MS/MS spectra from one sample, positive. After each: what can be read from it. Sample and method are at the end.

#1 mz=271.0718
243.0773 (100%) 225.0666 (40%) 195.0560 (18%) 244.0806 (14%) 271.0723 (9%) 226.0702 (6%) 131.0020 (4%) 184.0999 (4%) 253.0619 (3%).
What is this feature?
Ion C14H11N2O4+, likely [M+H]+ of C14H10N2O4; structure open. (p = 0.99). RT 887 s.
Candidates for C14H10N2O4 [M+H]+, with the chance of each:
O=C(O)c1cc2c([nH]c3ccccc32)c(C(=O)CO)n1 (in silico): 0.09
COC(=O)c1cc2c([nH]c3ccccc32)c(C(=O)O)n1: 0.06
1-methoxycarbonyl-9H-pyrido[3,4-b]indole-3-carboxylic acid, COC(=O)c1nc(C(=O)O)cc2c1[nH]c1ccccc12: 0.03
none of these: 0.82
Peaks:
m/z 195.0560 C12H7N2O+ (loss of C2H4O3)
m/z 225.0666 C13H9N2O2+ (loss of CH2O2)
m/z 243.0773 C13H11N2O3+ (loss of CO)
m/z 271.0723 C14H11N2O4+ (precursor)

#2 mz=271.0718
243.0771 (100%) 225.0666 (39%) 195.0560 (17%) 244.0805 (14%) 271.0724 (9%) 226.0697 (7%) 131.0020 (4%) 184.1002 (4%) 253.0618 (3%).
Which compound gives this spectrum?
Ion C14H11N2O4+, likely [M+H]+ of C14H10N2O4; structure open. (p = 0.99). RT 889 s.
Candidates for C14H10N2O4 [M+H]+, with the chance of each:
O=C(O)c1cc2c([nH]c3ccccc32)c(C(=O)CO)n1 (in silico): 0.09
COC(=O)c1cc2c([nH]c3ccccc32)c(C(=O)O)n1: 0.06
1-methoxycarbonyl-9H-pyrido[3,4-b]indole-3-carboxylic acid, COC(=O)c1nc(C(=O)O)cc2c1[nH]c1ccccc12: 0.03
none of these: 0.82
Peaks:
m/z 195.0560 C12H7N2O+ (loss of C2H4O3)
m/z 225.0666 C13H9N2O2+ (loss of CH2O2)
m/z 243.0771 C13H11N2O3+ (loss of CO)
m/z 271.0724 C14H11N2O4+ (precursor)

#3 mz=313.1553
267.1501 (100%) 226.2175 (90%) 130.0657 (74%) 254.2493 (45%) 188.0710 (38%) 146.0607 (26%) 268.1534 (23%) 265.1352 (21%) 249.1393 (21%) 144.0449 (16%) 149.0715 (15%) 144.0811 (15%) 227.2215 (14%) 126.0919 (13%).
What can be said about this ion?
Ion C18H21N2O3+, likely [M+H]+ of C18H20N2O3; structure open. (p = 0.96). RT 912 s.
Peaks:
m/z 126.0919 C7H12NO+ (loss of C11H9NO2)
m/z 130.0657 C9H8N+ (loss of C9H13NO3)
m/z 144.0449 C9H6NO+ (loss of C9H15NO2)
m/z 144.0811 C10H10N+ (loss of C8H11NO3)
m/z 146.0607 C9H8NO+ (loss of C9H13NO2)
m/z 149.0715 C8H9N2O+ (loss of C10H12O2)
m/z 188.0710 C11H10NO2+ (loss of C7H11NO)
m/z 249.1393 C17H17N2+ (loss of CH2O2 + H2O)
m/z 265.1352 C17H17N2O+ (loss of CH4O2)
m/z 267.1501 C17H19N2O+ (loss of CH2O2)

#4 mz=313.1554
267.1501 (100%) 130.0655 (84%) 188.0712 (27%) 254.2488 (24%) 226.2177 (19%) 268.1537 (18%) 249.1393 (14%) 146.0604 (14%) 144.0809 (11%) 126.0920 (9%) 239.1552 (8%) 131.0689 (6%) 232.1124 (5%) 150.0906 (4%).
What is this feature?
Ion C18H21N2O3+, likely [M+H]+ of C18H20N2O3; structure open. (p = 0.96). RT 919 s.
Peaks:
m/z 126.0920 C7H12NO+ (loss of C11H9NO2)
m/z 130.0655 C9H8N+ (loss of C9H13NO3)
m/z 144.0809 C10H10N+ (loss of C8H11NO3)
m/z 146.0604 C9H8NO+ (loss of C9H13NO2)
m/z 188.0712 C11H10NO2+ (loss of C7H11NO)
m/z 232.1124 C17H14N+ (loss of CH7NO3)
m/z 239.1552 C16H19N2+ (loss of C2H2O3)
m/z 249.1393 C17H17N2+ (loss of CH2O2 + H2O)
m/z 267.1501 C17H19N2O+ (loss of CH2O2)

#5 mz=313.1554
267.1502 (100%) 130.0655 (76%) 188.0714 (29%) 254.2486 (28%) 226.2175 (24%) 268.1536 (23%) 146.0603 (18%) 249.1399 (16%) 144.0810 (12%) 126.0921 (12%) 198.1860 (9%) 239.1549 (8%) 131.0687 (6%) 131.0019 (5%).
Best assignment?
Ion C18H21N2O3+, likely [M+H]+ of C18H20N2O3; structure open. (p = 0.96). RT 922 s.
Peaks:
m/z 126.0921 C7H12NO+ (loss of C11H9NO2)
m/z 130.0655 C9H8N+ (loss of C9H13NO3)
m/z 144.0810 C10H10N+ (loss of C8H11NO3)
m/z 146.0603 C9H8NO+ (loss of C9H13NO2)
m/z 188.0714 C11H10NO2+ (loss of C7H11NO)
m/z 239.1549 C16H19N2+ (loss of C2H2O3)
m/z 249.1399 C17H17N2+ (loss of CH2O2 + H2O)
m/z 267.1502 C17H19N2O+ (loss of CH2O2)

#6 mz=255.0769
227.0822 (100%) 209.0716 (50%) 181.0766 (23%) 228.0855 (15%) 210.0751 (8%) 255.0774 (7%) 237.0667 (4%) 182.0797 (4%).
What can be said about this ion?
Ion C14H11N2O3+, likely [M+H]+ of C14H10N2O3; structure open. (p = 0.99). RT 940 s.
Candidates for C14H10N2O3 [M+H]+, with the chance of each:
9H-Pyrido(3,4-b)indole-3-carboxylic acid, 1-acetyl-, CC(=O)c1nc(C(=O)O)cc2c1[nH]c1ccccc12: 0.15
O=C(O)c1cc2c([nH]c3ccccc32)c(C=CO)n1 (in silico): 0.10
none of these: 0.75
Peaks:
m/z 181.0766 C12H9N2+ (loss of C2H2O3)
m/z 209.0716 C13H9N2O+ (loss of CH2O2)
m/z 227.0822 C13H11N2O2+ (loss of CO)
m/z 237.0667 C14H9N2O2+ (loss of H2O)
m/z 255.0774 C14H11N2O3+ (precursor)

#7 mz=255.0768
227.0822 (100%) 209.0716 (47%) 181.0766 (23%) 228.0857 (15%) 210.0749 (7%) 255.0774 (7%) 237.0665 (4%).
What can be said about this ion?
Ion C14H11N2O3+, likely [M+H]+ of C14H10N2O3; structure open. (p = 0.99). RT 941 s.
Candidates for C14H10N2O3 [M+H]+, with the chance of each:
9H-Pyrido(3,4-b)indole-3-carboxylic acid, 1-acetyl-, CC(=O)c1nc(C(=O)O)cc2c1[nH]c1ccccc12: 0.15
O=C(O)c1cc2c([nH]c3ccccc32)c(C=CO)n1 (in silico): 0.10
none of these: 0.75
Peaks:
m/z 181.0766 C12H9N2+ (loss of C2H2O3)
m/z 209.0716 C13H9N2O+ (loss of CH2O2)
m/z 227.0822 C13H11N2O2+ (loss of CO)
m/z 237.0665 C14H9N2O2+ (loss of H2O)
m/z 255.0774 C14H11N2O3+ (precursor)

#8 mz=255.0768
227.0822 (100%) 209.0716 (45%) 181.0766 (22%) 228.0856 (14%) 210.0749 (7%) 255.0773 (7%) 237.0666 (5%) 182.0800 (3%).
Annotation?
Ion C14H11N2O3+, likely [M+H]+ of C14H10N2O3; structure open. (p = 0.99). RT 943 s.
Candidates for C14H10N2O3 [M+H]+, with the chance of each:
9H-Pyrido(3,4-b)indole-3-carboxylic acid, 1-acetyl-, CC(=O)c1nc(C(=O)O)cc2c1[nH]c1ccccc12: 0.15
O=C(O)c1cc2c([nH]c3ccccc32)c(C=CO)n1 (in silico): 0.10
none of these: 0.75
Peaks:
m/z 181.0766 C12H9N2+ (loss of C2H2O3)
m/z 209.0716 C13H9N2O+ (loss of CH2O2)
m/z 227.0822 C13H11N2O2+ (loss of CO)
m/z 237.0666 C14H9N2O2+ (loss of H2O)
m/z 255.0773 C14H11N2O3+ (precursor)

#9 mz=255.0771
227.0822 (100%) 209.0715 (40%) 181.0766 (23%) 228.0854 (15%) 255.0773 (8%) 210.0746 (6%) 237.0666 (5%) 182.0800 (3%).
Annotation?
Ion C14H11N2O3+, likely [M+H]+ of C14H10N2O3; structure open. (p = 0.99). RT 944 s.
Candidates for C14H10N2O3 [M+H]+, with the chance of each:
9H-Pyrido(3,4-b)indole-3-carboxylic acid, 1-acetyl-, CC(=O)c1nc(C(=O)O)cc2c1[nH]c1ccccc12: 0.15
O=C(O)c1cc2c([nH]c3ccccc32)c(C=CO)n1 (in silico): 0.10
none of these: 0.75
Peaks:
m/z 181.0766 C12H9N2+ (loss of C2H2O3)
m/z 209.0715 C13H9N2O+ (loss of CH2O2)
m/z 227.0822 C13H11N2O2+ (loss of CO)
m/z 237.0666 C14H9N2O2+ (loss of H2O)
m/z 255.0773 C14H11N2O3+ (precursor)

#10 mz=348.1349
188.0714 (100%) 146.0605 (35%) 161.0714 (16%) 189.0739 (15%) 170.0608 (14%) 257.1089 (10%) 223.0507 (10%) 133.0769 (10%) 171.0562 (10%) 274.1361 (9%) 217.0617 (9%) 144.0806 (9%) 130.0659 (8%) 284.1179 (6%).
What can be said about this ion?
Ion C20H18N3O3+, likely [M+H]+ of C20H17N3O3; structure open. (p = 0.98). RT 948 s.
Peaks:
m/z 130.0659 C9H8N+
m/z 133.0769 C8H9N2+
m/z 144.0806 C10H10N+
m/z 146.0605 C9H8NO+
m/z 161.0714 C9H9N2O+ (loss of C11H9NO2)
m/z 170.0608 C11H8NO+ (loss of C9H10N2O2)
m/z 171.0562 C10H7N2O+ (loss of C10H11NO2)
m/z 188.0714 C11H10NO2+ (loss of C9H8N2O)
m/z 217.0617 C11H9N2O3+ (loss of C9H9N)
m/z 223.0507 C13H7N2O2+ (loss of C7H11NO)
m/z 257.1089 C18H13N2+ (loss of C2H5NO3)
m/z 284.1179 C19H14N3+ (loss of CH2O2 + H2O)

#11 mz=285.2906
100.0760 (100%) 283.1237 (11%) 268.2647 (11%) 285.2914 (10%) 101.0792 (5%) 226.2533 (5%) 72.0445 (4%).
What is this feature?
Ion C17H37N2O+, likely [M+H]+ of C17H36N2O; structure open. (p = 0.98). RT 959 s.
Candidates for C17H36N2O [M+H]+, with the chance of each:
CCCCCCCCCCCCNCCCNC(C)=O (in silico): 0.21
CCCCCCCCCCCNCCCCNC(C)=O: 0.07
none of these: 0.72
Peaks:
m/z 72.0445 C3H6NO+
m/z 100.0760 C5H10NO+ (loss of C12H27N)
m/z 226.2533 C15H32N+ (loss of C2H5NO)
m/z 268.2647 C17H34NO+ (loss of NH3)
m/z 285.2914 C17H37N2O+ (precursor)

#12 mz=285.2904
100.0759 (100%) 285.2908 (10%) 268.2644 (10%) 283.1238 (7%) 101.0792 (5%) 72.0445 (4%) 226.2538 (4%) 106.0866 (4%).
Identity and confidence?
Ion C17H37N2O+, likely [M+H]+ of C17H36N2O; structure open. Likely class: Carboxylic acids and derivatives. (p = 0.99). RT 960 s.
Candidates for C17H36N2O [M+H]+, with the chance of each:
CCCCCCCCCCCCNCCCNC(C)=O (in silico): 0.21
CCCCCCCCCCCNCCCCNC(C)=O: 0.07
none of these: 0.72
Peaks:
m/z 72.0445 C3H6NO+
m/z 100.0759 C5H10NO+ (loss of C12H27N)
m/z 226.2538 C15H32N+ (loss of C2H5NO)
m/z 268.2644 C17H34NO+ (loss of NH3)
m/z 285.2908 C17H37N2O+ (precursor)

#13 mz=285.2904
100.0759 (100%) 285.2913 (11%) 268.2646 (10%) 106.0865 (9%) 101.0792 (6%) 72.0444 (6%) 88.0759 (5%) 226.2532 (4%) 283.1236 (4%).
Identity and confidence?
Ion C17H37N2O+, likely [M+H]+ of C17H36N2O; structure open. (p = 0.99). RT 961 s.
Candidates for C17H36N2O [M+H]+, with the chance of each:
CCCCCCCCCCCCNCCCNC(C)=O (in silico): 0.21
CCCCCCCCCCCNCCCCNC(C)=O: 0.07
none of these: 0.72
Peaks:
m/z 72.0444 C3H6NO+
m/z 88.0759 C4H10NO+ (loss of C13H27N)
m/z 100.0759 C5H10NO+ (loss of C12H27N)
m/z 268.2646 C17H34NO+ (loss of NH3)
m/z 285.2913 C17H37N2O+ (precursor)

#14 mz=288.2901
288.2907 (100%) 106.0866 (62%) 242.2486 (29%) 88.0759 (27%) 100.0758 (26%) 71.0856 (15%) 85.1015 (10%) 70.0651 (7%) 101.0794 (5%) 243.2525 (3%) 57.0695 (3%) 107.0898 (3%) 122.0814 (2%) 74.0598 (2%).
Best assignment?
Composition C17H38NO2+; not identified further. (p = 1.00). RT 963 s.
Peaks:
m/z 57.0695 C4H9+
m/z 71.0856 C5H11+
m/z 85.1015 C6H13+
m/z 242.2486 C15H32NO+ (loss of C2H6O)
m/z 288.2907 C17H38NO2+ (precursor)

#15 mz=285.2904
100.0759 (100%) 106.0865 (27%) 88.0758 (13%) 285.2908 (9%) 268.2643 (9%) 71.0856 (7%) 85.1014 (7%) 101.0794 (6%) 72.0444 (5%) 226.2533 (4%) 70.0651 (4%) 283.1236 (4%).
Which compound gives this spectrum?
Ion C17H37N2O+, likely [M+H]+ of C17H36N2O; structure open. Likely class: Carboxylic acids and derivatives. (p = 0.97). RT 963 s.
Candidates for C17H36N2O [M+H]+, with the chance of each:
CCCCCCCCCCCCNCCCNC(C)=O (in silico): 0.21
CCCCCCCCCCCNCCCCNC(C)=O: 0.07
none of these: 0.72
Peaks:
m/z 71.0856 C5H11+
m/z 72.0444 C3H6NO+
m/z 85.1014 C6H13+
m/z 88.0758 C4H10NO+ (loss of C13H27N)
m/z 100.0759 C5H10NO+ (loss of C12H27N)
m/z 226.2533 C15H32N+ (loss of C2H5NO)
m/z 268.2643 C17H34NO+ (loss of NH3)
m/z 285.2908 C17H37N2O+ (precursor)

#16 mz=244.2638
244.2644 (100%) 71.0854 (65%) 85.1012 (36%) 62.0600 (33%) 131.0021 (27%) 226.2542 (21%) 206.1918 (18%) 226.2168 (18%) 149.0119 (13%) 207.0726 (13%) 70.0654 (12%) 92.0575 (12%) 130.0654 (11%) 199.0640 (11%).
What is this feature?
Composition C15H34NO+; not identified further. (p = 0.96). RT 977 s.
Peaks:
m/z 62.0600 C2H8NO+ (loss of C13H26)
m/z 70.0654 C4H8N+ (loss of C11H26O)
m/z 71.0854 C5H11+ (loss of C10H23NO)
m/z 85.1012 C6H13+ (loss of C9H21NO)
m/z 226.2542 C15H32N+ (loss of H2O)
m/z 244.2644 C15H34NO+ (precursor)

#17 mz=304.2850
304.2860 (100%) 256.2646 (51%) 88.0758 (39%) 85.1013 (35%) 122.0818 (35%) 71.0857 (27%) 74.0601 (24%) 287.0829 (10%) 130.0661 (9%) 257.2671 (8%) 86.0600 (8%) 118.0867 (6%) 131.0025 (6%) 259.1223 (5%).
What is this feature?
Composition C17H38NO3+; not identified further. (p = 0.93). RT 980 s.
Peaks:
m/z 71.0857 C5H11+
m/z 74.0601 C3H8NO+
m/z 85.1013 C6H13+
m/z 86.0600 C4H8NO+
m/z 88.0758 C4H10NO+
m/z 118.0867 C5H12NO2+ (loss of C12H26O)
m/z 122.0818 C4H12NO3+ (loss of C13H26)
m/z 256.2646 C16H34NO+ (loss of CH4O2)
m/z 304.2860 C17H38NO3+ (precursor)

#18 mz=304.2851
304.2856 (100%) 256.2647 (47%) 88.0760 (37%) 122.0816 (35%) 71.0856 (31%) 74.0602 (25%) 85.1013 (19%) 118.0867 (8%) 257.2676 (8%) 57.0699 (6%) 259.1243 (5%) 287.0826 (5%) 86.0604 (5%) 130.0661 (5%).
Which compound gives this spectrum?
Composition C17H38NO3+; not identified further. (p = 0.93). RT 981 s.
Candidates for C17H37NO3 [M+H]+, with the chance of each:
N,N-bis(2-hydroxyethyl)tridecan-1-amine oxide, CCCCCCCCCCCCC[N+]([O-])(CCO)CCO: 0.43
none of these: 0.57
Peaks:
m/z 57.0699 C4H9+
m/z 71.0856 C5H11+
m/z 74.0602 C3H8NO+
m/z 85.1013 C6H13+
m/z 86.0604 C4H8NO+
m/z 88.0760 C4H10NO+
m/z 118.0867 C5H12NO2+ (loss of C12H26O)
m/z 122.0816 C4H12NO3+ (loss of C13H26)
m/z 256.2647 C16H34NO+ (loss of CH4O2)
m/z 304.2856 C17H38NO3+ (precursor)

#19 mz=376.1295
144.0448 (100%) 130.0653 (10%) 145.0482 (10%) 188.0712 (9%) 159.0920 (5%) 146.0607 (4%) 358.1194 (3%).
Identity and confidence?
Ion C21H18N3O4+, likely [M+H]+ of C21H17N3O4; structure open. (p = 1.00). RT 982 s.
Candidates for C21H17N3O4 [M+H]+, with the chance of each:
O=C(NC(Cc1c[nH]c2ccccc12)C(=O)O)C(=O)c1c[nH]c2ccccc12: 0.48
none of these: 0.52
Peaks:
m/z 130.0653 C9H8N+
m/z 144.0448 C9H6NO+
m/z 146.0607 C9H8NO+
m/z 159.0920 C10H11N2+
m/z 188.0712 C11H10NO2+ (loss of C10H8N2O2)

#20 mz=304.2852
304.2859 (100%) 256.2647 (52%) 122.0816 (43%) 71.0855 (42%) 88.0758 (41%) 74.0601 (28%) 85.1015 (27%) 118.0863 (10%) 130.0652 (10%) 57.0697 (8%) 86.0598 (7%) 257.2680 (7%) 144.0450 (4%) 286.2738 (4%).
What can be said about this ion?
Composition C17H38NO3+; not identified further. (p = 0.93). RT 983 s.
Peaks:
m/z 57.0697 C4H9+
m/z 71.0855 C5H11+
m/z 74.0601 C3H8NO+
m/z 85.1015 C6H13+
m/z 86.0598 C4H8NO+
m/z 88.0758 C4H10NO+
m/z 118.0863 C5H12NO2+ (loss of C12H26O)
m/z 122.0816 C4H12NO3+ (loss of C13H26)
m/z 256.2647 C16H34NO+ (loss of CH4O2)
m/z 286.2738 C17H36NO2+ (loss of H2O)
m/z 304.2859 C17H38NO3+ (precursor)

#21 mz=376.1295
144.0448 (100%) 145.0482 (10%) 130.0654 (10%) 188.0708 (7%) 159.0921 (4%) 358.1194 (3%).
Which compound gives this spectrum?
Ion C21H18N3O4+, likely [M+H]+ of C21H17N3O4; structure open. Likely class: Carboxylic acids and derivatives. (p = 1.00). RT 984 s.
Candidates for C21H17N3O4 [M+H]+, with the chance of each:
O=C(NC(Cc1c[nH]c2ccccc12)C(=O)O)C(=O)c1c[nH]c2ccccc12: 0.48
none of these: 0.52
Peaks:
m/z 130.0654 C9H8N+
m/z 144.0448 C9H6NO+
m/z 159.0921 C10H11N2+
m/z 188.0708 C11H10NO2+ (loss of C10H8N2O2)

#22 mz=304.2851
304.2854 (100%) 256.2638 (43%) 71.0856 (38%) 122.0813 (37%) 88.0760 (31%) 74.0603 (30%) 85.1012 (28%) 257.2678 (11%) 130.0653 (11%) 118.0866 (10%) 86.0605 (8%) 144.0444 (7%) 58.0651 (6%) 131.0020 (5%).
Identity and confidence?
Composition C17H38NO3+; not identified further. (p = 0.93). RT 985 s.
Peaks:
m/z 58.0651 C3H8N+
m/z 71.0856 C5H11+
m/z 74.0603 C3H8NO+
m/z 85.1012 C6H13+
m/z 86.0605 C4H8NO+
m/z 88.0760 C4H10NO+
m/z 118.0866 C5H12NO2+ (loss of C12H26O)
m/z 122.0813 C4H12NO3+ (loss of C13H26)
m/z 256.2638 C16H34NO+ (loss of CH4O2)
m/z 304.2854 C17H38NO3+ (precursor)

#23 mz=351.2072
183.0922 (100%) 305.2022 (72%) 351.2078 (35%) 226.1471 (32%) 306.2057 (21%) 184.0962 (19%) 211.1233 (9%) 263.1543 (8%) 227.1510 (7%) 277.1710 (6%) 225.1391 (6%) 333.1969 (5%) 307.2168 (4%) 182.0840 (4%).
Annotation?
Ion C22H27N2O2+, likely [M+H]+ of C22H26N2O2; structure open. (p = 0.99). RT 986 s.
Peaks:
m/z 183.0922 C12H11N2+ (loss of C10H16O2)
m/z 211.1233 C14H15N2+ (loss of C8H12O2)
m/z 225.1391 C15H17N2+ (loss of C7H10O2)
m/z 226.1471 C15H18N2+•
m/z 263.1543 C18H19N2+ (loss of C4H8O2)
m/z 277.1710 C19H21N2+ (loss of C3H6O2)
m/z 305.2022 C21H25N2+ (loss of CH2O2)
m/z 307.2168 C21H27N2+ (loss of CO2)
m/z 333.1969 C22H25N2O+ (loss of H2O)
m/z 351.2078 C22H27N2O2+ (precursor)

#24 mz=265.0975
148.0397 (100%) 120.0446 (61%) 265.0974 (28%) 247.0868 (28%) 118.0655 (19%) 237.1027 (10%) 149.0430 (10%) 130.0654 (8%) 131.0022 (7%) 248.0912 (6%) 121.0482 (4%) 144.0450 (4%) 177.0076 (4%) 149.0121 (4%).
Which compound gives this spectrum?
Ion C16H13N2O2+, likely [M+H]+ of C16H12N2O2; structure open. (p = 0.96). RT 986 s.
Candidates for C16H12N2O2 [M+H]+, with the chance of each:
O=C1Nc2ccccc2C(=O)N2c3ccccc3CC12: 0.45
2-hydroxy-2-(1H-indol-3-yl)-1H-indol-3-one, O=C1c2ccccc2NC1(O)c1c[nH]c2ccccc12: 0.04
none of these: 0.51
Peaks:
m/z 118.0655 C8H8N+ (loss of C8H5NO2)
m/z 120.0446 C7H6NO+ (loss of C9H7NO)
m/z 130.0654 C9H8N+ (loss of C7H5NO2)
m/z 144.0450 C9H6NO+ (loss of C7H7NO)
m/z 148.0397 C8H6NO2+ (loss of C8H7N)
m/z 237.1027 C15H13N2O+ (loss of CO)
m/z 247.0868 C16H11N2O+ (loss of H2O)
m/z 265.0974 C16H13N2O2+ (precursor)

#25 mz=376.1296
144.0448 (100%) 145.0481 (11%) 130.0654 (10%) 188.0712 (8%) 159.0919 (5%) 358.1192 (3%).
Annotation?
Ion C21H18N3O4+, likely [M+H]+ of C21H17N3O4; structure open. Likely class: Carboxylic acids and derivatives. (p = 1.00). RT 987 s.
Candidates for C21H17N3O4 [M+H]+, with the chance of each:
O=C(NC(Cc1c[nH]c2ccccc12)C(=O)O)C(=O)c1c[nH]c2ccccc12: 0.48
none of these: 0.52
Peaks:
m/z 130.0654 C9H8N+
m/z 144.0448 C9H6NO+
m/z 159.0919 C10H11N2+
m/z 188.0712 C11H10NO2+ (loss of C10H8N2O2)

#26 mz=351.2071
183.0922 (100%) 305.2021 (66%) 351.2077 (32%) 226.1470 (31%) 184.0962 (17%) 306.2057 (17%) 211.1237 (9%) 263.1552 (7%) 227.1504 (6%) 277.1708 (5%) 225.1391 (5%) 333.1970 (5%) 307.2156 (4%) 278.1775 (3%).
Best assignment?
Ion C22H27N2O2+, likely [M+H]+ of C22H26N2O2; structure open. (p = 0.99). RT 987 s.
Peaks:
m/z 183.0922 C12H11N2+ (loss of C10H16O2)
m/z 211.1237 C14H15N2+ (loss of C8H12O2)
m/z 225.1391 C15H17N2+ (loss of C7H10O2)
m/z 226.1470 C15H18N2+•
m/z 263.1552 C18H19N2+ (loss of C4H8O2)
m/z 277.1708 C19H21N2+ (loss of C3H6O2)
m/z 305.2021 C21H25N2+ (loss of CH2O2)
m/z 333.1970 C22H25N2O+ (loss of H2O)
m/z 351.2077 C22H27N2O2+ (precursor)

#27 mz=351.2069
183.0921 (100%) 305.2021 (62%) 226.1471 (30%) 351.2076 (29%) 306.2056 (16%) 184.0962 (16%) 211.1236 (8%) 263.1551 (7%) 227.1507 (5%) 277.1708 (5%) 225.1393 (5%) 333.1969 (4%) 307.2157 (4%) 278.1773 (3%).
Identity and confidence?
Ion C22H27N2O2+, likely [M+H]+ of C22H26N2O2; structure open. (p = 0.99). RT 989 s.
Peaks:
m/z 183.0921 C12H11N2+ (loss of C10H16O2)
m/z 211.1236 C14H15N2+ (loss of C8H12O2)
m/z 225.1393 C15H17N2+ (loss of C7H10O2)
m/z 226.1471 C15H18N2+•
m/z 263.1551 C18H19N2+ (loss of C4H8O2)
m/z 277.1708 C19H21N2+ (loss of C3H6O2)
m/z 305.2021 C21H25N2+ (loss of CH2O2)
m/z 333.1969 C22H25N2O+ (loss of H2O)
m/z 351.2076 C22H27N2O2+ (precursor)

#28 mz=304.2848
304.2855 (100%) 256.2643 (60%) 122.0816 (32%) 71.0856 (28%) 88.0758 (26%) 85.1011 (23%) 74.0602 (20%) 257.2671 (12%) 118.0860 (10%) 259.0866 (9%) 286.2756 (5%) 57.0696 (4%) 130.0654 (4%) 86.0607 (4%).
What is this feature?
Composition C17H38NO3+; not identified further. (p = 0.93). RT 990 s.
Peaks:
m/z 57.0696 C4H9+
m/z 71.0856 C5H11+
m/z 74.0602 C3H8NO+
m/z 85.1011 C6H13+
m/z 86.0607 C4H8NO+
m/z 88.0758 C4H10NO+
m/z 118.0860 C5H12NO2+ (loss of C12H26O)
m/z 122.0816 C4H12NO3+ (loss of C13H26)
m/z 256.2643 C16H34NO+ (loss of CH4O2)
m/z 286.2756 C17H36NO2+ (loss of H2O)
m/z 304.2855 C17H38NO3+ (precursor)

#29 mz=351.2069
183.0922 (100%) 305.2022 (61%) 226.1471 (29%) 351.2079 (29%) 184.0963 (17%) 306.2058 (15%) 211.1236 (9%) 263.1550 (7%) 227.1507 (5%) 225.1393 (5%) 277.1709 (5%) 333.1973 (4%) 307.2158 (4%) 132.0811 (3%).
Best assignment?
Ion C22H27N2O2+, likely [M+H]+ of C22H26N2O2; structure open. (p = 0.99). RT 992 s.
Peaks:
m/z 183.0922 C12H11N2+ (loss of C10H16O2)
m/z 211.1236 C14H15N2+ (loss of C8H12O2)
m/z 225.1393 C15H17N2+ (loss of C7H10O2)
m/z 226.1471 C15H18N2+•
m/z 263.1550 C18H19N2+ (loss of C4H8O2)
m/z 277.1709 C19H21N2+ (loss of C3H6O2)
m/z 305.2022 C21H25N2+ (loss of CH2O2)
m/z 333.1973 C22H25N2O+ (loss of H2O)
m/z 351.2079 C22H27N2O2+ (precursor)

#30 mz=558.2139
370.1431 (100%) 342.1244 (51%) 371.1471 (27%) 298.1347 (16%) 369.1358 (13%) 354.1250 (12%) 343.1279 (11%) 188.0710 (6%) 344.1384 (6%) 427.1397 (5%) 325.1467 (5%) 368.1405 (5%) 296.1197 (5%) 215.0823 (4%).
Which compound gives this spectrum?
No confident match or formula. RT 997 s.

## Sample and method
Instrument: maXis
Preparation in this study: Cultures grown in DMBgly, KsB, MM9 or R4 media; extracts analysed by LC-MS/MS on a maXis qTOF.
Medium: DMBgly
Run type: medium control
Title: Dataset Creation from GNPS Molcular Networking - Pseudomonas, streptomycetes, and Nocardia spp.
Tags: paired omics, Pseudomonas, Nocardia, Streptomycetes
